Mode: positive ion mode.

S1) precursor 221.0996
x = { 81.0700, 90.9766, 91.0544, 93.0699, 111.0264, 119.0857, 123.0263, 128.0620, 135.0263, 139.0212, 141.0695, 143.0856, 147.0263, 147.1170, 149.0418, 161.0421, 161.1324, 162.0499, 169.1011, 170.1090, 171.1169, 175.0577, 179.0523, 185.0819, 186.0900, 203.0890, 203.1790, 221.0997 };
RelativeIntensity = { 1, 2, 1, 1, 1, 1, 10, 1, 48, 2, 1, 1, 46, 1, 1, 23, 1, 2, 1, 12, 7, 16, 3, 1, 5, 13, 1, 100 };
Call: Ion formula C13H17OS+; adduct and structure open. Eluted at 9.4 min.
Peak assignments: 221.0997 precursor | 203.0890 C13H15S+ (loss of H2O) | 179.0523 C10H11OS+ (loss of C3H6) | 175.0577 C11H11S+ (loss of C2H6O) | 171.1169 C13H15+ (loss of H2OS) | 170.1090 C13H14+• | 161.0421 C10H9S+ (loss of C3H8O) | 147.0263 C9H7S+ (loss of C4H10O) | 135.0263 C8H7S+ (loss of C5H10O) | 123.0263 C7H7S+ (loss of C6H10O)

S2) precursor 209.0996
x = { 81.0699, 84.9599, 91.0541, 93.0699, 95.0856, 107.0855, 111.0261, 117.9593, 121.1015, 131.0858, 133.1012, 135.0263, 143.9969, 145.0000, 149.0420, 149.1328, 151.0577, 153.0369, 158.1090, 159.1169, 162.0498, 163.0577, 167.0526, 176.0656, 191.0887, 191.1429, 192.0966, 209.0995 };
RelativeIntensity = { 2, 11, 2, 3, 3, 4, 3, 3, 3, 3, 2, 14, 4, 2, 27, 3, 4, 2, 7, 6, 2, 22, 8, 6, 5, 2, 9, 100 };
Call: Ion formula C12H17OS+; adduct and structure open. Eluted at 9.4 min.
Peak assignments: 209.0995 precursor | 192.0966 C12H16S+• | 191.0887 C12H15S+ (loss of H2O) | 176.0656 C11H12S+• | 167.0526 C9H11OS+ (loss of C3H6) | 163.0577 C10H11S+ (loss of C2H6O) | 159.1169 C12H15+ (loss of H2OS) | 158.1090 C12H14+• | 153.0369 C8H9OS+ (loss of C4H8) | 151.0577 C9H11S+ (loss of C3H6O) | 149.1328 C11H17+ (loss of COS) | 149.0420 C9H9S+ (loss of C3H8O) | 135.0263 C8H7S+ (loss of C4H10O) | 133.1012 C10H13+ (loss of C2H4OS) | 131.0858 C10H11+ (loss of C2H6OS) | 121.1015 C9H13+ (loss of C3H4OS) | 111.0261 C6H7S+ (loss of C6H10O) | 107.0855 C8H11+ | 95.0856 C7H11+ | 93.0699 C7H9+ | 91.0541 C7H7+ | 81.0699 C6H9+

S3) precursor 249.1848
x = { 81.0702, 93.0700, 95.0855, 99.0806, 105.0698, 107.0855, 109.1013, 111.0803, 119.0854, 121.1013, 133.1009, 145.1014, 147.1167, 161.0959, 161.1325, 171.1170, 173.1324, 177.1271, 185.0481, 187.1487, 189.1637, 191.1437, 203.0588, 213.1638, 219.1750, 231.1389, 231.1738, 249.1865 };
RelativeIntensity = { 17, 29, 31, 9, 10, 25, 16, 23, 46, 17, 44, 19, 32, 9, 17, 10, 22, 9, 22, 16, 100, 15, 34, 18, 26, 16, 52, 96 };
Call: Ion formula C16H25O2+; adduct and structure open. Eluted at 9.4 min.
Peak assignments: 249.1865 precursor | 231.1738 C16H23O+ (loss of H2O) | 219.1750 C15H23O+ (loss of CH2O) | 213.1638 C16H21+ (loss of 2 H2O) | 191.1437 C13H19O+ (loss of C3H6O) | 189.1637 C14H21+ (loss of C2H4O2) | 187.1487 C14H19+ (loss of C2H6O2) | 177.1271 C12H17O+ (loss of C4H8O) | 173.1324 C13H17+ (loss of C3H8O2) | 171.1170 C13H15+ (loss of C3H10O2) | 161.1325 C12H17+ (loss of C4H8O2) | 161.0959 C11H13O+ (loss of C5H12O) | 147.1167 C11H15+ | 145.1014 C11H13+ | 133.1009 C10H13+ | 121.1013 C9H13+ | 119.0854 C9H11+ | 111.0803 C7H11O+ | 109.1013 C8H13+ | 107.0855 C8H11+ | 105.0698 C8H9+ | 99.0806 C6H11O+ | 95.0855 C7H11+ | 93.0700 C7H9+ | 81.0702 C6H9+

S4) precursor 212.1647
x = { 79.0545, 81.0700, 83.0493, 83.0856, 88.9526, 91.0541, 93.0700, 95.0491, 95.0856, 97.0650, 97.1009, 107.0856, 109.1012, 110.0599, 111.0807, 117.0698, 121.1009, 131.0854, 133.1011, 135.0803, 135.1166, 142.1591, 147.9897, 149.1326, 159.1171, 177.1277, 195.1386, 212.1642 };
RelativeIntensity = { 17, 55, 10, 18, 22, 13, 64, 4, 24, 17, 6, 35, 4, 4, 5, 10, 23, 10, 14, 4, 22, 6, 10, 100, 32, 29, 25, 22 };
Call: Ion formula C12H22NO2+; adduct and structure open. Eluted at 8.9 min.
Peak assignments: 212.1642 precursor | 195.1386 C12H19O2+ (loss of NH3) | 177.1277 C12H17O+ (loss of H2O + NH3) | 159.1171 C12H15+ (loss of 2 H2O + NH3) | 149.1326 C11H17+ (loss of CH5NO2) | 142.1591 C9H20N+ (loss of C3H2O2) | 135.1166 C10H15+ (loss of C2H7NO2) | 135.0803 C9H11O+ (loss of C3H11NO) | 133.1011 C10H13+ (loss of C2H9NO2) | 131.0854 C10H11+ (loss of C2H11NO2) | 121.1009 C9H13+ (loss of C3H9NO2) | 117.0698 C9H9+ (loss of C3H13NO2) | 111.0807 C7H11O+ | 110.0599 C6H8NO+ | 109.1012 C8H13+ | 107.0856 C8H11+ | 97.1009 C7H13+ | 97.0650 C6H9O+ | 95.0856 C7H11+ | 93.0700 C7H9+ | 91.0541 C7H7+ | 83.0856 C6H11+ | 83.0493 C5H7O+ | 81.0700 C6H9+ | 79.0545 C6H7+

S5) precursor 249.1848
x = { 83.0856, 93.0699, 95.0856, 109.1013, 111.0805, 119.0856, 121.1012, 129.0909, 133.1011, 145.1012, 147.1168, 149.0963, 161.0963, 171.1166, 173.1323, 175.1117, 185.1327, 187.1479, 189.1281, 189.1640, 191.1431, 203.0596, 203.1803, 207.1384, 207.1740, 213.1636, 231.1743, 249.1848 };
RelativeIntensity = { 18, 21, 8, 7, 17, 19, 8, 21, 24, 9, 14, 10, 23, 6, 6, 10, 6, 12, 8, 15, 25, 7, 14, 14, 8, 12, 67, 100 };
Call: Ion formula C16H25O2+; adduct and structure open. Eluted at 9.3 min.
Peak assignments: 249.1848 precursor | 231.1743 C16H23O+ (loss of H2O) | 213.1636 C16H21+ (loss of 2 H2O) | 207.1740 C14H23O+ (loss of C2H2O) | 207.1384 C13H19O2+ (loss of C3H6) | 203.1803 C15H23+ (loss of CH2O2) | 191.1431 C13H19O+ (loss of C3H6O) | 189.1640 C14H21+ (loss of C2H4O2) | 189.1281 C13H17O+ (loss of C3H8O) | 187.1479 C14H19+ (loss of C2H6O2) | 185.1327 C14H17+ (loss of C2H8O2) | 175.1117 C12H15O+ (loss of C4H10O) | 173.1323 C13H17+ (loss of C3H8O2) | 171.1166 C13H15+ (loss of C3H10O2) | 161.0963 C11H13O+ (loss of C5H12O) | 149.0963 C10H13O+ | 147.1168 C11H15+ | 145.1012 C11H13+ | 133.1011 C10H13+ | 129.0909 C7H13O2+ | 121.1012 C9H13+ | 119.0856 C9H11+ | 111.0805 C7H11O+ | 109.1013 C8H13+ | 95.0856 C7H11+ | 93.0699 C7H9+ | 83.0856 C6H11+

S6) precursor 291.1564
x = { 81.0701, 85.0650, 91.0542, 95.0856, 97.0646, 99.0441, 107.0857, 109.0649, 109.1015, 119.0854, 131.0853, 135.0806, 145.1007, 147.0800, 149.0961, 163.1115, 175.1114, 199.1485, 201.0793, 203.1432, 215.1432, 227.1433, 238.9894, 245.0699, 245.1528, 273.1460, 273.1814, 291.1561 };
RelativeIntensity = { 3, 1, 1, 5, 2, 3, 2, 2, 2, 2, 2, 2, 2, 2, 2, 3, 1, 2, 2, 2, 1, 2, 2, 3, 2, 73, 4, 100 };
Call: Likely formula C15H24O4 ([M+Na]+, ion C15H24NaO4+). Eluted at 8.7 min.
Peak assignments: 291.1561 precursor | 273.1460 C15H22NaO3+ (loss of H2O) | 95.0856 C7H11+

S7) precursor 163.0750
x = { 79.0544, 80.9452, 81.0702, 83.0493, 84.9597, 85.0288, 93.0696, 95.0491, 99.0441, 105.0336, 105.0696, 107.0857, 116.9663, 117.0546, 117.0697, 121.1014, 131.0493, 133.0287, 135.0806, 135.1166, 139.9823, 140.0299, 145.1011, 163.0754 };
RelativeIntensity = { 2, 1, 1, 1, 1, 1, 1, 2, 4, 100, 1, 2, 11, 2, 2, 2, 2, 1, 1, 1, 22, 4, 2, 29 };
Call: Ion formula C10H11O2+; adduct and structure open. Eluted at 8.9 min.
Structure candidates, most likely first: 3-hydroxypropyl benzoate, O=C(OCCCO)c1ccccc1 as [M+H-H2O]+: 5% | Benzoylacetone, CC(=O)CC(=O)c1ccccc1 as [M+H]+: 5% | Allyl benzoate, C=CCOC(=O)c1ccccc1 as [M+H]+: 4% | none of these: 86%
Peak assignments: 163.0754 precursor | 105.0336 C7H5O+ (loss of C3H6O)

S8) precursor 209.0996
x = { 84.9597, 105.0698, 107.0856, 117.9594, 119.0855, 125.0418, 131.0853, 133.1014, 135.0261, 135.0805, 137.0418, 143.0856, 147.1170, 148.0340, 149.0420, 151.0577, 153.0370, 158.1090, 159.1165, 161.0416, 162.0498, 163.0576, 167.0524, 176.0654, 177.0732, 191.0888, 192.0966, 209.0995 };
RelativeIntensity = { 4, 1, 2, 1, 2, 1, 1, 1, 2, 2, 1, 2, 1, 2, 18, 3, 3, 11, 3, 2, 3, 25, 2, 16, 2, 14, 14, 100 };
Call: Ion formula C12H17OS+; adduct and structure open. Eluted at 9.3 min.
Peak assignments: 209.0995 precursor | 192.0966 C12H16S+• | 191.0888 C12H15S+ (loss of H2O) | 177.0732 C11H13S+ (loss of CH4O) | 176.0654 C11H12S+• | 167.0524 C9H11OS+ (loss of C3H6) | 163.0576 C10H11S+ (loss of C2H6O) | 162.0498 C10H10S+• | 161.0416 C10H9S+ (loss of C2H8O) | 159.1165 C12H15+ (loss of H2OS) | 158.1090 C12H14+• | 153.0370 C8H9OS+ (loss of C4H8) | 151.0577 C9H11S+ (loss of C3H6O) | 149.0420 C9H9S+ (loss of C3H8O) | 147.1170 C11H15+ (loss of CH2OS) | 143.0856 C11H11+ (loss of CH6OS) | 137.0418 C8H9S+ (loss of C4H8O) | 135.0805 C9H11O+ (loss of C3H6S) | 135.0261 C8H7S+ (loss of C4H10O) | 133.1014 C10H13+ (loss of C2H4OS) | 131.0853 C10H11+ (loss of C2H6OS) | 125.0418 C7H9S+ (loss of C5H8O) | 119.0855 C9H11+ (loss of C3H6OS) | 107.0856 C8H11+ | 105.0698 C8H9+
